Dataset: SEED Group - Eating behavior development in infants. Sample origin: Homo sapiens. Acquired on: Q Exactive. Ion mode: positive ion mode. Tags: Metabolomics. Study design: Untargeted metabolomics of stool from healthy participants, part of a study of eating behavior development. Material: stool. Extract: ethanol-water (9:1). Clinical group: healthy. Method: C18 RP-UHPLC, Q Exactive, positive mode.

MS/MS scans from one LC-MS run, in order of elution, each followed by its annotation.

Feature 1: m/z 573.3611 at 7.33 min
productMz = 71.0858, h = 2, ion = C5H11+
productMz = 81.0700, h = 1, ion = C6H9+
productMz = 89.0598, h = 4, ion = C4H9O2+
productMz = 95.0855, h = 1, ion = C7H11+
productMz = 133.0860, h = 2
productMz = 305.1563, h = 3, ion = C12H26NaO7+
productMz = 319.1362, h = 9, ion = C12H24NaO8+
productMz = 363.1628, h = 15, ion = C14H28NaO9+
productMz = 515.3553, h = 10
productMz = 573.3615, h = 100, ion = C28H54NaO10+ (precursor)
Assignment: Likely formula C28H54O10 ([M+Na]+, ion C28H54NaO10+).
Chance of each structure for C28H54O10 [M+Na]+: CCCCCCCCCCCCCC(=O)OCCOCCOCCOCCOCCOCCOCC(=O)O (in silico) (11%); not listed (89%)

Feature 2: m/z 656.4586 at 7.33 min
productMz = 57.0704, h = 5, ion = C4H9+
productMz = 71.0859, h = 5, ion = C5H11+
productMz = 87.0442, h = 7, ion = C4H7O2+
productMz = 89.0598, h = 20, ion = C4H9O2+
productMz = 103.0390, h = 15, ion = C4H7O3+
productMz = 131.0703, h = 5, ion = C6H11O3+
productMz = 133.0860, h = 11
productMz = 227.2007, h = 13, ion = C14H27O2+
productMz = 255.2319, h = 100, ion = C16H31O2+
productMz = 256.2352, h = 7
Assignment: Likely formula C32H62O12 ([M+NH4]+, ion C32H66NO12+). Class: Carboxylic acids and derivatives.
Chance of each structure for C32H62O12 [M+NH4]+: CCCCCCCCCCCCCC(=O)OCCOCCOCCOCCOCCOCCOCCOCCOCC(=O)O (in silico) (22%); not listed (78%)

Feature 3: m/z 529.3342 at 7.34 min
productMz = 71.0858, h = 2, ion = C5H11+
productMz = 89.0597, h = 2, ion = C4H9O2+
productMz = 121.0648, h = 1
productMz = 133.0859, h = 1
productMz = 261.1304, h = 3, ion = C10H22NaO6+
productMz = 275.1097, h = 8, ion = C10H20NaO7+
productMz = 319.1361, h = 34, ion = C12H24NaO8+
productMz = 320.1393, h = 2
productMz = 471.3292, h = 7
productMz = 529.3348, h = 100, ion = C26H50NaO9+ (precursor)
Assignment: Likely formula C26H50O9 ([M+Na]+, ion C26H50NaO9+).
Chance of each structure for C26H50O9 [M+Na]+: CCCCCCCCCCCCCC(=O)OCCOCCOCCOCCOCCOCC(=O)O (in silico) (22%); not listed (78%)

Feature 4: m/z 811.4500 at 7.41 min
productMz = 67.0546, h = 49, ion = C5H7+
productMz = 79.0544, h = 48, ion = C6H7+
productMz = 81.0701, h = 57, ion = C6H9+
productMz = 87.0441, h = 47, ion = C4H7O2+
productMz = 89.0598, h = 100, ion = C4H9O2+
productMz = 91.0544, h = 49, ion = C7H7+
productMz = 93.0700, h = 64, ion = C7H9+
productMz = 95.0856, h = 53, ion = C7H11+
productMz = 105.0700, h = 42, ion = C8H9+
productMz = 133.0861, h = 49
Assignment: Formula only (level 4): C42H66O15, [M+H]+.

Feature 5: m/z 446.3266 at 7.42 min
productMz = 81.0701, h = 11, ion = C6H9+
productMz = 95.0854, h = 9, ion = C7H11+
productMz = 109.1010, h = 10, ion = C8H13+
productMz = 122.0272, h = 15
productMz = 136.0758, h = 99, ion = C8H10NO+
productMz = 161.0380, h = 18
productMz = 165.0547, h = 64, ion = C9H9O3+
productMz = 165.0909, h = 20, ion = C10H13O2+
productMz = 182.0813, h = 100, ion = C9H12NO3+
productMz = 324.2886, h = 10, ion = C20H38NO2+
Assignment: Composition C27H44NO4+; not identified further. Class: Carboxylic acids and derivatives.

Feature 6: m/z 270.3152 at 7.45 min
productMz = 57.0703, h = 30, ion = C4H9+
productMz = 69.0701, h = 2, ion = C5H9+
productMz = 71.0858, h = 26, ion = C5H11+
productMz = 81.0699, h = 1
productMz = 83.0855, h = 1
productMz = 85.1013, h = 17, ion = C6H13+
productMz = 95.0854, h = 2
productMz = 97.1011, h = 1
productMz = 109.1011, h = 1
productMz = 270.3152, h = 100, ion = C18H40N+ (precursor)
Assignment: Composition C18H40N+; not identified further. Class: Organonitrogen compounds.

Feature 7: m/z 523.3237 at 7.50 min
productMz = 71.0858, h = 5, ion = C5H11+
productMz = 81.0701, h = 7, ion = C6H9+
productMz = 89.0598, h = 7
productMz = 95.0856, h = 10, ion = C7H11+
productMz = 109.1015, h = 7, ion = C8H13+
productMz = 343.2607, h = 12, ion = C21H36NaO2+
productMz = 403.2818, h = 50, ion = C23H40NaO4+
productMz = 463.3026, h = 49, ion = C25H44NaO6+
productMz = 464.3076, h = 5
productMz = 523.3241, h = 100, ion = C27H48NaO8+ (precursor)
Assignment: Likely formula C27H48O8 ([M+Na]+, ion C27H48NaO8+).
Chance of each structure for C27H48O8 [M+Na]+: 2,3-diacetyloxypropyl 12-acetyloxyoctadecanoate, CCCCCCC(CCCCCCCCCCC(=O)OCC(COC(C)=O)OC(C)=O)OC(C)=O (12%); not listed (88%)

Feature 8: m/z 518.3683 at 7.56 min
productMz = 81.0700, h = 82, ion = C6H9+
productMz = 95.0855, h = 100, ion = C7H11+
productMz = 109.1012, h = 76, ion = C8H13+
productMz = 121.1012, h = 42
productMz = 123.1168, h = 51, ion = C9H15+
productMz = 135.1168, h = 37, ion = C10H15+
productMz = 137.1326, h = 34, ion = C10H17+
productMz = 149.1326, h = 42, ion = C11H17+
productMz = 163.1482, h = 33, ion = C12H19+
productMz = 261.2574, h = 88, ion = C19H33+
Assignment: Likely formula C27H48O8 ([M+NH4]+, ion C27H52NO8+). Class: Carboxylic acids and derivatives.

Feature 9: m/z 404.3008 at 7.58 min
productMz = 67.0545, h = 38, ion = C5H7+
productMz = 69.0702, h = 13, ion = C5H9+
productMz = 81.0700, h = 54, ion = C6H9+
productMz = 95.0855, h = 100, ion = C7H11+
productMz = 109.1012, h = 58, ion = C8H13+
productMz = 123.1168, h = 48, ion = C9H15+
productMz = 137.1324, h = 18, ion = C10H17+
productMz = 207.2108, h = 68, ion = C15H27+
productMz = 267.2317, h = 17, ion = C17H31O2+
productMz = 281.2471, h = 18, ion = C18H33O2+
Assignment: Likely formula C21H38O6 ([M+NH4]+, ion C21H42NO6+).

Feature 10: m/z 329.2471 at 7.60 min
productMz = 67.0546, h = 20, ion = C5H7+
productMz = 81.0701, h = 25, ion = C6H9+
productMz = 93.0699, h = 26, ion = C7H9+
productMz = 95.0855, h = 24, ion = C7H11+
productMz = 119.0855, h = 21, ion = C9H11+
productMz = 121.1012, h = 25
productMz = 131.0856, h = 20, ion = C10H11+
productMz = 133.1012, h = 22
productMz = 161.1326, h = 20, ion = C12H17+
productMz = 329.2474, h = 100, ion = C22H33O2+ (precursor)
Assignment: Composition C22H33O2+; not identified further. Class: Fatty Acyls.

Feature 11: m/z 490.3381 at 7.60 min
productMz = 57.0703, h = 13, ion = C4H9+
productMz = 79.0544, h = 12, ion = C6H7+
productMz = 81.0700, h = 14, ion = C6H9+
productMz = 93.0699, h = 21, ion = C7H9+
productMz = 95.0855, h = 18, ion = C7H11+
productMz = 107.0856, h = 20, ion = C8H11+
productMz = 121.1012, h = 32
productMz = 135.1168, h = 19, ion = C10H15+
productMz = 149.1325, h = 19, ion = C11H17+
productMz = 233.2265, h = 100, ion = C17H29+
Assignment: Likely formula C25H44O8 ([M+NH4]+, ion C25H48NO8+). Class: Carboxylic acids and derivatives.

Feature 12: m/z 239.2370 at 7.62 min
productMz = 57.0704, h = 100, ion = C4H9+
productMz = 67.0546, h = 33, ion = C5H7+
productMz = 71.0858, h = 75, ion = C5H11+
productMz = 81.0701, h = 52, ion = C6H9+
productMz = 83.0857, h = 34, ion = C6H11+
productMz = 85.1013, h = 52, ion = C6H13+
productMz = 89.0598, h = 60
productMz = 95.0855, h = 77, ion = C7H11+
productMz = 133.0347, h = 35
productMz = 156.0506, h = 80
Assignment: Composition C16H31O+; not identified further. Class: Fatty Acyls.

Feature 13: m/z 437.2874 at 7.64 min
productMz = 81.0699, h = 2, ion = C6H9+
productMz = 83.0105, h = 3, ion = C2H4NaO2+
productMz = 95.0857, h = 3, ion = C7H11+
productMz = 98.9842, h = 32
productMz = 109.1012, h = 2
productMz = 155.0105, h = 3
productMz = 317.2448, h = 13, ion = C19H34NaO2+
productMz = 377.2664, h = 51, ion = C21H38NaO4+
productMz = 378.2699, h = 5
productMz = 437.2879, h = 100, ion = C23H42NaO6+ (precursor)
Assignment: Likely formula C23H42O6 ([M+Na]+, ion C23H42NaO6+). Class: Fatty Acyls.
Chance of each structure for C23H42O6 [M+Na]+: methyl 9,10-diacetyloxyoctadecanoate, CCCCCCCCC(OC(C)=O)C(CCCCCCCC(=O)OC)OC(C)=O (26%); methyl 9,13-diacetyloxyoctadecanoate, CCCCCC(CCCC(CCCCCCCC(=O)OC)OC(C)=O)OC(C)=O (4%); not listed (70%)

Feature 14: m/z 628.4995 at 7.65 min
productMz = 57.0703, h = 23, ion = C4H9+
productMz = 71.0858, h = 25, ion = C5H11+
productMz = 73.0650, h = 8, ion = C4H9O+
productMz = 85.1013, h = 17, ion = C6H13+
productMz = 87.0441, h = 9, ion = C4H7O2+
productMz = 89.0597, h = 100, ion = C4H9O2+
productMz = 97.1012, h = 5, ion = C7H13+
productMz = 117.0910, h = 7, ion = C6H13O2+
productMz = 133.0859, h = 47
productMz = 177.1121, h = 15, ion = C8H17O4+
Assignment: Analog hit: Polidocanol | CCCCCCCCCCCCOCCOCCOCCOCCOCCOCCOCCOCCOCCO | [M+NH4]+ | delta +28.0313 | +C2H4. (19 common, 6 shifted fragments) Ion C32H70NO10+, neutral C32H66O10. Suggests C2H4 more (chain two carbons longer, or two methyls).

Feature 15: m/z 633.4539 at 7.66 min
productMz = 67.0546, h = 14, ion = C5H7+
productMz = 69.0702, h = 8, ion = C5H9+
productMz = 81.0700, h = 19, ion = C6H9+
productMz = 89.0598, h = 40, ion = C4H9O2+
productMz = 95.0855, h = 20, ion = C7H11+
productMz = 109.1012, h = 10, ion = C8H13+
productMz = 133.0859, h = 18
productMz = 283.2628, h = 14, ion = C18H35O2+
productMz = 307.2625, h = 41, ion = C20H35O2+
productMz = 633.4556, h = 100, ion = C32H66NaO10+ (precursor)
Assignment: Likely formula C32H66O10 ([M+Na]+, ion C32H66NaO10+). Class: Organooxygen compounds. Another ion of the same compound would help confirm this.

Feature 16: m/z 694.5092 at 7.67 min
productMz = 67.0545, h = 18, ion = C5H7+
productMz = 69.0701, h = 10, ion = C5H9+
productMz = 81.0700, h = 30, ion = C6H9+
productMz = 89.0597, h = 39, ion = C4H9O2+
productMz = 95.0855, h = 30, ion = C7H11+
productMz = 109.1011, h = 15, ion = C8H13+
productMz = 133.0859, h = 21
productMz = 307.2624, h = 100, ion = C20H35O2+
productMz = 552.5345, h = 22
productMz = 553.5380, h = 18
Assignment: Composition C36H72NO11+; not identified further. Class: Fatty Acyls.

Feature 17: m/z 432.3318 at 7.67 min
productMz = 69.0702, h = 58, ion = C5H9+
productMz = 81.0700, h = 71, ion = C6H9+
productMz = 83.0856, h = 91, ion = C6H11+
productMz = 95.0855, h = 90, ion = C7H11+
productMz = 97.1012, h = 100, ion = C7H13+
productMz = 109.1012, h = 72, ion = C8H13+
productMz = 111.1168, h = 47, ion = C8H15+
productMz = 123.1167, h = 50, ion = C9H15+
productMz = 137.1324, h = 34, ion = C10H17+
productMz = 235.2419, h = 36, ion = C17H31+
Assignment: Likely formula C23H42O6 ([M+NH4]+, ion C23H46NO6+).

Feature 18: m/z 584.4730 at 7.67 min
productMz = 57.0704, h = 22, ion = C4H9+
productMz = 71.0858, h = 25, ion = C5H11+
productMz = 73.0650, h = 7, ion = C4H9O+
productMz = 85.1013, h = 18, ion = C6H13+
productMz = 87.0441, h = 5, ion = C4H7O2+
productMz = 89.0597, h = 100, ion = C4H9O2+
productMz = 97.1012, h = 5, ion = C7H13+
productMz = 117.0909, h = 5, ion = C6H13O2+
productMz = 133.0860, h = 46
productMz = 177.1121, h = 14, ion = C8H17O4+
Assignment: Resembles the [M+NH4]+ spectrum of Polidocanol (CCCCCCCCCCCCOCCOCCOCCOCCOCCOCCOCCOCCOCCO, m/z 600.4681); the precursor differs by -O. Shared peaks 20, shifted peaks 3. Formula C30H62O9, [M+NH4]+. Reads as one oxygen fewer (a deoxy form).

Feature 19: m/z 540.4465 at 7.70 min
productMz = 57.0703, h = 22, ion = C4H9+
productMz = 71.0858, h = 27, ion = C5H11+
productMz = 73.0650, h = 7, ion = C4H9O+
productMz = 85.1012, h = 19, ion = C6H13+
productMz = 89.0597, h = 100
productMz = 117.0909, h = 5, ion = C6H13O2+
productMz = 133.0859, h = 52
productMz = 177.1121, h = 15
productMz = 327.2011, h = 6, ion = C14H31O8+
productMz = 523.4199, h = 5, ion = C28H59O8+
Assignment: Likely formula C28H58O8 ([M+NH4]+, ion C28H62NO8+). Class: Organooxygen compounds.
Chance of each structure for C28H58O8 [M+NH4]+: CCCCCCCCCCCCCCOCCOCCOCCOCCOCCOCCOCCO (48%); not listed (52%)

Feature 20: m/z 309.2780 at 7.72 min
productMz = 67.0545, h = 47, ion = C5H7+
productMz = 69.0702, h = 93, ion = C5H9+
productMz = 81.0700, h = 99, ion = C6H9+
productMz = 83.0856, h = 86, ion = C6H11+
productMz = 95.0855, h = 100, ion = C7H11+
productMz = 97.1012, h = 77, ion = C7H13+
productMz = 109.1012, h = 66, ion = C8H13+
productMz = 133.1011, h = 46
productMz = 245.2263, h = 90, ion = C18H29+
productMz = 263.2367, h = 79, ion = C18H31O+
Assignment: Likely formula C20H36O2 ([M+H]+, ion C20H37O2+). Class: Fatty Acyls.
